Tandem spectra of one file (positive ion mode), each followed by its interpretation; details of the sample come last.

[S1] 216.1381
216.1382: 1.00 "C14H18NO+ precursor" / 202.1182: 0.04 / 201.1147: 0.55 / 198.1278: 0.05 "C14H16N+ (loss of H2O)" / 186.0909: 0.01 / 183.1041: 0.01 / 173.1160: 0.01 / 172.1119: 0.23 "C12H14N+ (loss of C2H4O)" / 157.0884: 0.06 / 139.0751: 0.01 / 123.0801: 0.01 / 111.0439: 0.01 / 97.0650: 0.01
Ion C14H18NO+, likely [M+H]+ of C14H17NO; structure open. (p = 0.98). Retention 8.0 min.

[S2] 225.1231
225.1236: 0.22 "C11H17N2O3+ precursor" / 207.1132: 0.06 "C11H15N2O2+ (loss of H2O)" / 189.1022: 0.16 "C11H13N2O+ (loss of 2 H2O)" / 180.1214: 0.02 / 179.1179: 0.40 "C10H15N2O+ (loss of CH2O2)" / 162.1107: 0.05 / 161.1072: 1.00 "C10H13N2+ (loss of CH2O2 + H2O)" / 139.0866: 0.01 / 138.1107: 0.01 / 137.1073: 0.31 "C8H13N2+ (loss of C3H4O3)" / 133.0761: 0.01
Ion C11H17N2O3+, likely [M+H]+ of C11H16N2O3; structure open. (p = 0.95). Retention 8.0 min.
Structure candidates for C11H16N2O3 [M+H]+, most likely first: Cc1nc(C)c(CC(C)(O)C(=O)O)nc1C (in silico) (0.08) | CC(O)(Cc1n[nH]c2c1CCCC2)C(=O)O (0.04) | CC(O)(Cc1cn2c(n1)CCCC2)C(=O)O (0.03) | something else (0.85)

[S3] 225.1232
225.1235: 0.23 "C11H17N2O3+ precursor" / 207.1495: 0.01 / 207.1131: 0.05 "C11H15N2O2+ (loss of H2O)" / 189.1023: 0.16 "C11H13N2O+ (loss of 2 H2O)" / 180.1213: 0.02 / 179.1179: 0.37 "C10H15N2O+ (loss of CH2O2)" / 162.1109: 0.05 / 161.1073: 1.00 "C10H13N2+ (loss of CH2O2 + H2O)" / 139.0867: 0.01 / 138.1107: 0.02 / 137.1073: 0.32 "C8H13N2+ (loss of C3H4O3)" / 136.0994: 0.01 / 133.0763: 0.02
Ion C11H17N2O3+, likely [M+H]+ of C11H16N2O3; structure open. (p = 0.95). Retention 8.0 min.
Structure candidates for C11H16N2O3 [M+H]+, most likely first: Cc1nc(C)c(CC(C)(O)C(=O)O)nc1C (in silico) (0.08) | CC(O)(Cc1n[nH]c2c1CCCC2)C(=O)O (0.03) | something else (0.89)

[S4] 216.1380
216.1382: 1.00 "C14H18NO+ precursor" / 202.1180: 0.03 / 201.1147: 0.51 / 198.1278: 0.04 "C14H16N+ (loss of H2O)" / 186.0914: 0.01 / 183.1042: 0.01 / 173.1155: 0.02 / 172.1120: 0.21 "C12H14N+ (loss of C2H4O)" / 157.0885: 0.06
Ion C14H18NO+, likely [M+H]+ of C14H17NO; structure open. (p = 0.98). Retention 8.0 min.

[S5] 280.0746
280.0747: 0.28 "C12H14N3O3S+ precursor" / 264.1010: 0.05 / 263.0971: 0.56 / 262.0644: 0.12 "C12H12N3O2S+ (loss of H2O)" / 236.0200: 0.03 / 235.0172: 0.42 "C10H7N2O3S+ (loss of C2H7N)" / 234.0587: 0.02 / 233.0381: 0.03 / 230.0480: 0.08 / 220.0750: 0.02 / 219.0709: 0.25 / 219.0222: 0.23 "C10H7N2O2S+ (loss of C2H7NO)" / 218.0632: 0.24 / 218.0150: 0.07 / 217.0065: 0.17 / 216.1022: 0.04 / 208.0061: 0.03 / 207.0579: 0.03 / 202.0362: 0.05 / 189.0119: 0.03 / 186.0915: 0.03 / 179.0161: 0.03 / 171.0551: 0.08 "C10H7N2O+" / 170.0477: 0.04 / 168.9954: 0.02 / 162.9846: 0.04 / 158.0597: 0.02 / 149.0793: 0.06 / 149.0230: 0.06 "C8H5O3+" / 148.0756: 1.00 "C9H10NO+" / 143.0491: 0.04 "C10H7O+" / 135.0261: 0.02 / 120.0810: 0.07 "C8H10N+" / 91.0547: 0.04 / 88.0219: 0.02 / 72.0451: 0.07 "C3H6NO+"
Ion C12H14N3O3S+, likely [M+H]+ of C12H13N3O3S; structure open. (p = 0.95). Retention 8.0 min.

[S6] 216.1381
216.1383: 1.00 "C14H18NO+ precursor" / 202.1185: 0.03 / 201.1148: 0.52 / 198.1275: 0.05 "C14H16N+ (loss of H2O)" / 186.0910: 0.01 / 183.1044: 0.01 / 173.1160: 0.02 / 172.1120: 0.22 "C12H14N+ (loss of C2H4O)" / 157.0885: 0.06
Ion C14H18NO+, likely [M+H]+ of C14H17NO; structure open. (p = 0.98). Retention 8.0 min.

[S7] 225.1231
225.1236: 0.24 "C11H17N2O3+ precursor" / 207.1488: 0.01 / 207.1132: 0.06 "C11H15N2O2+ (loss of H2O)" / 189.1022: 0.15 "C11H13N2O+ (loss of 2 H2O)" / 180.1216: 0.02 / 179.1178: 0.37 "C10H15N2O+ (loss of CH2O2)" / 162.1107: 0.05 / 161.1072: 1.00 "C10H13N2+ (loss of CH2O2 + H2O)" / 139.0865: 0.01 / 138.1105: 0.02 / 137.1073: 0.28 "C8H13N2+ (loss of C3H4O3)"
Ion C11H17N2O3+, likely [M+H]+ of C11H16N2O3; structure open. Class: Diazines. (p = 0.95). Retention 8.0 min.
Structure candidates for C11H16N2O3 [M+H]+, most likely first: Cc1nc(C)c(CC(C)(O)C(=O)O)nc1C (in silico) (0.11) | CC(O)(Cc1n[nH]c2c1CCCC2)C(=O)O (0.03) | something else (0.86)

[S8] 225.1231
225.1236: 0.21 "C11H17N2O3+ precursor" / 207.1488: 0.01 / 207.1131: 0.06 "C11H15N2O2+ (loss of H2O)" / 189.1022: 0.15 "C11H13N2O+ (loss of 2 H2O)" / 180.1214: 0.02 / 179.1179: 0.36 "C10H15N2O+ (loss of CH2O2)" / 165.0908: 0.01 / 162.1111: 0.04 / 161.1073: 1.00 "C10H13N2+ (loss of CH2O2 + H2O)" / 139.0865: 0.01 / 137.1073: 0.30 "C8H13N2+ (loss of C3H4O3)" / 136.0993: 0.01 / 133.0761: 0.01
Ion C11H17N2O3+, likely [M+H]+ of C11H16N2O3; structure open. (p = 0.91). Retention 8.0 min.
Structure candidates for C11H16N2O3 [M+H]+, most likely first: Cc1nc(C)c(CC(C)(O)C(=O)O)nc1C (in silico) (0.08) | CC(O)(Cc1n[nH]c2c1CCCC2)C(=O)O (0.03) | something else (0.89)

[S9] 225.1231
225.1237: 0.21 "C11H17N2O3+ precursor" / 207.1132: 0.05 "C11H15N2O2+ (loss of H2O)" / 189.1022: 0.15 "C11H13N2O+ (loss of 2 H2O)" / 180.1220: 0.02 / 179.1178: 0.37 "C10H15N2O+ (loss of CH2O2)" / 162.1111: 0.05 / 161.1072: 1.00 "C10H13N2+ (loss of CH2O2 + H2O)" / 139.0867: 0.01 / 138.1106: 0.01 / 137.1073: 0.31 "C8H13N2+ (loss of C3H4O3)" / 133.0760: 0.02
Ion C11H17N2O3+, likely [M+H]+ of C11H16N2O3; structure open. (p = 0.93). Retention 8.0 min.
Structure candidates for C11H16N2O3 [M+H]+, most likely first: Cc1nc(C)c(CC(C)(O)C(=O)O)nc1C (in silico) (0.08) | CC(O)(Cc1n[nH]c2c1CCCC2)C(=O)O (0.03) | CC(O)(Cc1cn2c(n1)CCCC2)C(=O)O (0.03) | something else (0.86)

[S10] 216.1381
216.1382: 1.00 "C14H18NO+ precursor" / 202.1181: 0.03 / 201.1148: 0.54 / 198.1279: 0.04 "C14H16N+ (loss of H2O)" / 186.0905: 0.01 / 183.1042: 0.01 / 173.1155: 0.02 / 172.1120: 0.23 "C12H14N+ (loss of C2H4O)" / 158.0959: 0.01 / 157.0885: 0.06 / 123.0803: 0.01
Ion C14H18NO+, likely [M+H]+ of C14H17NO; structure open. (p = 0.98). Retention 8.0 min.

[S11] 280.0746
280.0752: 0.29 "C12H14N3O3S+ precursor" / 264.1007: 0.06 / 263.0972: 0.61 / 262.0642: 0.17 "C12H12N3O2S+ (loss of H2O)" / 236.0199: 0.02 / 235.0171: 0.46 "C10H7N2O3S+ (loss of C2H7N)" / 233.0376: 0.03 / 230.0483: 0.10 / 223.0532: 0.02 / 220.0254: 0.02 / 219.0710: 0.26 / 219.0223: 0.25 "C10H7N2O2S+ (loss of C2H7NO)" / 218.0633: 0.26 / 218.0154: 0.06 / 217.0068: 0.16 / 216.1021: 0.03 / 207.0591: 0.03 / 205.0430: 0.02 / 202.0373: 0.06 / 196.0063: 0.02 / 189.0132: 0.04 "C9H5N2OS+ (loss of C3H9NO2)" / 186.0913: 0.03 / 179.0168: 0.03 / 174.0136: 0.02 / 171.0553: 0.11 "C10H7N2O+" / 170.0476: 0.05 / 162.9849: 0.03 / 158.0604: 0.02 / 149.0795: 0.06 / 149.0232: 0.03 / 148.0757: 1.00 "C9H10NO+" / 143.0491: 0.05 "C10H7O+" / 120.0812: 0.07 "C8H10N+" / 91.0549: 0.04 / 88.0221: 0.03 / 72.0450: 0.07 "C3H6NO+"
Ion C12H14N3O3S+, likely [M+H]+ of C12H13N3O3S; structure open. (p = 0.95). Retention 8.0 min.

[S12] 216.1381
216.1382: 1.00 "C14H18NO+ precursor" / 202.1183: 0.04 / 201.1147: 0.52 / 198.1276: 0.05 "C14H16N+ (loss of H2O)" / 186.0909: 0.01 / 183.1038: 0.01 / 173.1149: 0.01 / 172.1119: 0.21 "C12H14N+ (loss of C2H4O)" / 157.0886: 0.06 / 139.0750: 0.01 / 123.0802: 0.01 / 97.0651: 0.01
Ion C14H18NO+, likely [M+H]+ of C14H17NO; structure open. (p = 0.98). Retention 8.0 min.

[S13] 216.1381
216.1382: 1.00 "C14H18NO+ precursor" / 202.1179: 0.03 / 201.1148: 0.53 / 198.1277: 0.04 "C14H16N+ (loss of H2O)" / 183.1042: 0.01 / 173.1154: 0.01 / 172.1120: 0.23 "C12H14N+ (loss of C2H4O)" / 157.0885: 0.06 / 123.0801: 0.01
Ion C14H18NO+, likely [M+H]+ of C14H17NO; structure open. (p = 0.98). Retention 8.0 min.

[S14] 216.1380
216.1383: 1.00 "C14H18NO+ precursor" / 202.1179: 0.04 / 201.1148: 0.52 / 198.1277: 0.05 "C14H16N+ (loss of H2O)" / 173.1155: 0.01 / 172.1120: 0.21 "C12H14N+ (loss of C2H4O)" / 157.0885: 0.07 / 139.0749: 0.01 / 123.0803: 0.01 / 97.0649: 0.01
Ion C14H18NO+, likely [M+H]+ of C14H17NO; structure open. (p = 0.98). Retention 8.0 min.

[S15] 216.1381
216.1383: 1.00 "C14H18NO+ precursor" / 202.1181: 0.04 / 201.1148: 0.55 / 198.1279: 0.05 "C14H16N+ (loss of H2O)" / 186.0919: 0.01 / 183.1038: 0.01 / 173.1154: 0.01 / 172.1120: 0.21 "C12H14N+ (loss of C2H4O)" / 157.0885: 0.05 / 139.0749: 0.01 / 123.0800: 0.01
Ion C14H18NO+, likely [M+H]+ of C14H17NO; structure open. (p = 0.98). Retention 8.0 min.

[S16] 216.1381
216.1383: 1.00 "C14H18NO+ precursor" / 202.1186: 0.04 / 201.1148: 0.53 / 198.1274: 0.04 "C14H16N+ (loss of H2O)" / 183.1040: 0.01 / 173.1154: 0.01 / 172.1120: 0.22 "C12H14N+ (loss of C2H4O)" / 157.0886: 0.07 / 139.0753: 0.01 / 123.0802: 0.01
Ion C14H18NO+, likely [M+H]+ of C14H17NO; structure open. (p = 0.98). Retention 8.0 min.

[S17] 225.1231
225.1236: 0.21 "C11H17N2O3+ precursor" / 207.1492: 0.01 / 207.1132: 0.05 "C11H15N2O2+ (loss of H2O)" / 189.1023: 0.15 "C11H13N2O+ (loss of 2 H2O)" / 180.1212: 0.02 / 179.1178: 0.36 "C10H15N2O+ (loss of CH2O2)" / 162.1109: 0.05 / 161.1072: 1.00 "C10H13N2+ (loss of CH2O2 + H2O)" / 138.1107: 0.01 / 137.1073: 0.30 "C8H13N2+ (loss of C3H4O3)" / 136.0991: 0.01 / 133.0761: 0.01
Ion C11H17N2O3+, likely [M+H]+ of C11H16N2O3; structure open. (p = 0.92). Retention 8.0 min.
Structure candidates for C11H16N2O3 [M+H]+, most likely first: CC(O)(Cc1n[nH]c2c1CCCC2)C(=O)O (0.29) | CC(C)(c1n[nH]c2c1CCC2)C(O)C(=O)O (0.07) | CC(O)(Cc1cn2c(n1)CCCC2)C(=O)O (0.05) | OC1Cn2c(nc3c2CCCC3)C(O)C1O (0.04) | something else (0.55)

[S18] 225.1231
225.1236: 0.20 "C11H17N2O3+ precursor" / 207.1132: 0.06 "C11H15N2O2+ (loss of H2O)" / 189.1021: 0.15 "C11H13N2O+ (loss of 2 H2O)" / 180.1217: 0.02 / 179.1178: 0.36 "C10H15N2O+ (loss of CH2O2)" / 162.1107: 0.05 / 161.1072: 1.00 "C10H13N2+ (loss of CH2O2 + H2O)" / 138.1107: 0.01 / 137.1073: 0.31 "C8H13N2+ (loss of C3H4O3)" / 136.0993: 0.01 / 133.0760: 0.01
Ion C11H17N2O3+, likely [M+H]+ of C11H16N2O3; structure open. (p = 0.92). Retention 8.0 min.
Structure candidates for C11H16N2O3 [M+H]+, most likely first: CC(O)(Cc1n[nH]c2c1CCCC2)C(=O)O (0.29) | CC(O)(Cc1cn2c(n1)CCCC2)C(=O)O (0.08) | OC1Cn2c(nc3c2CCCC3)C(O)C1O (0.05) | something else (0.58)

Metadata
Source given for the study: environmental samples
Sample: method: carbonyl derivatization
Study: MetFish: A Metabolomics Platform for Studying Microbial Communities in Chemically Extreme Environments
